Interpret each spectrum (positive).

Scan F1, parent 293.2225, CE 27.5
strong (>30%): 122.097 [C8H12N+] 232.170 [C15H22NO+ (C2H7NO lost)] 250.180 [C15H24NO2+ (C2H5N lost)] 276.196 [C17H26NO2+ (NH3 lost)]
medium (5-30%): 55.055 [C4H7+] 67.055 [C5H7+] 69.071 [C5H9+] 79.055 [C6H7+] 81.071 [C6H9+] 95.086 [C7H11+] 107.086 [C8H11+] 108.081 [C7H10N+] 109.102 [C8H13+] 120.081 [C8H10N+] 121.089 [C8H11N+•] 134.097 [C9H12N+] 148.112 [C10H14N+] 149.024 204.175 [C14H22N+ (C3H7NO2 lost)] 293.222 [C17H29N2O2+ precursor]
weak (<5%): 93.071 [C7H9+] 105.070 [C8H9+] 107.073 146.097 [C10H12N+] 238.180 [C14H24NO2+ (C3H5N lost)]
What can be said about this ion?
Best ion formula, uncertain: C17H29N2O2+.

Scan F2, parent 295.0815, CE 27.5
strong (>30%): 163.039 [C9H7O3+] 193.050 [C10H9O4+]
medium (5-30%): 73.029 [C3H5O2+] 84.045 85.029 [C4H5O2+] 86.097 103.039 [C4H7O3+] 120.081 135.044 [C8H7O2+] 147.044 [C9H7O2+] 161.060 [C10H9O2+] 166.087 175.039 [C10H7O3+] 189.055 [C11H9O3+] 205.050 [C11H9O4+ (C3H6O3 lost)] 217.049 [C12H9O4+ (C2H6O3 lost)] 231.065 [C13H11O4+ (CH2O2 + H2O lost)] 231.113 295.083 [C14H15O7+ precursor]
weak (<5%): 57.034 [C3H5O+] 177.055 [C10H9O3+] 277.118
Best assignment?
Formula only (level 4): ion C14H15O7+; adduct uncertain.

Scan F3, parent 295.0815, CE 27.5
strong (>30%): 205.050 [C11H9O4+ (C3H6O3 lost)] 249.076 [C13H13O5+ (CH2O2 lost)] 295.082 [C14H15O7+ precursor]
medium (5-30%): 153.018 [C7H5O4+] 192.042
weak (<5%): 231.065 [C13H11O4+ (CH2O2 + H2O lost)]
Which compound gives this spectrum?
Likely formula C14H14O7 ([M+H]+, ion C14H15O7+). Class: Benzopyrans.
Possible structures for C14H14O7 [M+H]+ (probability): O=C(O)C(O)CCCc1cc(=O)c2c(O)cc(O)cc2o1 (in silico) (15%); something else (85%)

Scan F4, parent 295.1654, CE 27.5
strong (>30%): 136.076 [C8H10NO+]
medium (5-30%): 86.097 [C5H12N+] 91.055 [C7H7+] 119.049 [C8H7O+] 295.165 [C15H23N2O4+ precursor]
weak (<5%): 85.029 [C4H5O2+] 163.039 [C9H7O3+]
Identity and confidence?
H-Tyr-Leu-OH, CC(C)CC(NC(=O)C(N)Cc1ccc(O)cc1)C(=O)O or a close isomer (C15H22N2O4, [M+H]+). Class: Carboxylic acids and derivatives.
Possible structures for C15H22N2O4 [M+H]+ (probability): H-Tyr-Leu-OH, CC(C)CC(NC(=O)C(N)Cc1ccc(O)cc1)C(=O)O (39%); H-Tyr-Ile-OH, CCC(C)C(NC(=O)C(N)Cc1ccc(O)cc1)C(=O)O (9%); something else (52%)

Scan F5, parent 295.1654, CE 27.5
strong (>30%): 136.076 [C8H10NO+]
medium (5-30%): 73.029 [C3H5O2+] 85.029 [C4H5O2+] 91.055 [C7H7+] 119.050 [C8H7O+] 295.165 [C15H23N2O4+ precursor]
weak (<5%): 69.034 [C4H5O+] 86.097 [C5H12N+] 97.029 [C5H5O2+] 115.039 [C5H7O3+] 163.039 [C9H7O3+]
Best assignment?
H-Tyr-Leu-OH, CC(C)CC(NC(=O)C(N)Cc1ccc(O)cc1)C(=O)O or a close isomer (C15H22N2O4, [M+H]+). Class: Carboxylic acids and derivatives.
Possible structures for C15H22N2O4 [M+H]+ (probability): H-Tyr-Leu-OH, CC(C)CC(NC(=O)C(N)Cc1ccc(O)cc1)C(=O)O (39%); H-Tyr-Ile-OH, CCC(C)C(NC(=O)C(N)Cc1ccc(O)cc1)C(=O)O (9%); something else (52%)

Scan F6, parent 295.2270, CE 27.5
strong (>30%): 67.055 [C5H7+] 79.055 [C6H7+] 81.071 [C6H9+] 93.070 [C7H9+] 95.086 [C7H11+] 107.086 [C8H11+] 277.217 [C18H29O2+ (H2O lost)] 295.227 [C18H31O3+ precursor]
medium (5-30%): 55.055 [C4H7+] 57.034 [C3H5O+] 57.071 [C4H9+] 69.071 [C5H9+] 71.086 [C5H11+] 81.034 [C5H5O+] 83.050 [C5H7O+] 83.086 [C6H11+] 91.055 [C7H7+] 95.050 [C6H7O+] 97.102 [C7H13+] 99.081 [C6H11O+] 105.070 [C8H9+] 109.065 [C7H9O+] 109.102 [C8H13+] 119.086 [C9H11+] 121.101 [C9H13+] 131.086 [C10H11+] 133.102 [C10H13+] 135.117 [C10H15+] 137.096 [C9H13O+] 147.117 [C11H15+] 149.133 [C11H17+] 151.112 [C10H15O+] 161.133 [C12H17+] 165.127 [C11H17O+] 187.148 259.206 [C18H27O+ (2 H2O lost)]
Identity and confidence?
The ion is C18H31O3+.

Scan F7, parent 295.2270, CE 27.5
strong (>30%): 55.019 55.055 [C4H7+] 67.055 [C5H7+] 79.055 [C6H7+] 81.071 [C6H9+] 91.055 [C7H7+] 93.071 [C7H9+] 95.086 [C7H11+] 105.070 [C8H9+] 107.086 [C8H11+] 111.081 277.217 [C18H29O2+ (H2O lost)] 295.224 [C18H31O3+ precursor]
medium (5-30%): 57.071 [C4H9+] 69.071 [C5H9+] 71.050 [C4H7O+] 71.086 [C5H11+] 81.034 [C5H5O+] 83.050 [C5H7O+] 83.086 [C6H11+] 85.102 [C6H13+] 95.050 [C6H7O+] 97.065 [C6H9O+] 99.081 [C6H11O+] 109.102 [C8H13+] 113.096 [C7H13O+] 119.086 [C9H11+] 121.101 [C9H13+] 133.101 [C10H13+] 135.117 [C10H15+] 147.117 [C11H15+] 149.133 [C11H17+] 151.112 [C10H15O+] 152.116 165.127 [C11H17O+] 179.143 [C12H19O+]
What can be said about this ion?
[M+H]+ of FA 18:3;O, C18H30O3; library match, given at the level the spectrum supports. Belongs to fatty acid.

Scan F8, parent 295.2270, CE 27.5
strong (>30%): 55.055 [C4H7+] 67.055 [C5H7+] 79.055 [C6H7+] 81.071 [C6H9+] 93.071 [C7H9+] 95.086 [C7H11+] 277.217 [C18H29O2+ (H2O lost)] 295.227 [C18H31O3+ precursor]
medium (5-30%): 53.039 [C4H5+] 57.071 [C4H9+] 69.071 [C5H9+] 71.086 [C5H11+] 81.034 [C5H5O+] 83.050 [C5H7O+] 83.086 [C6H11+] 85.102 [C6H13+] 91.055 [C7H7+] 95.050 [C6H7O+] 97.065 [C6H9O+] 97.102 [C7H13+] 99.081 [C6H11O+] 105.070 [C8H9+] 107.086 [C8H11+] 109.102 [C8H13+] 113.096 [C7H13O+] 119.086 [C9H11+] 121.101 [C9H13+] 125.097 [C8H13O+] 133.065 [C9H9O+] 133.101 [C10H13+] 135.117 [C10H15+] 147.117 [C11H15+] 151.112 [C10H15O+] 161.133 [C12H17+] 165.128 [C11H17O+] 179.143 [C12H19O+]
Identity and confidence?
The ion is C18H31O3+.

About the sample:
Organism listed for the study: Phyllostachys edulis
MS platform: Q Exactive
Project: Reference metabolome of Phyllostachys edulis, several tissues, redundant spectra removed
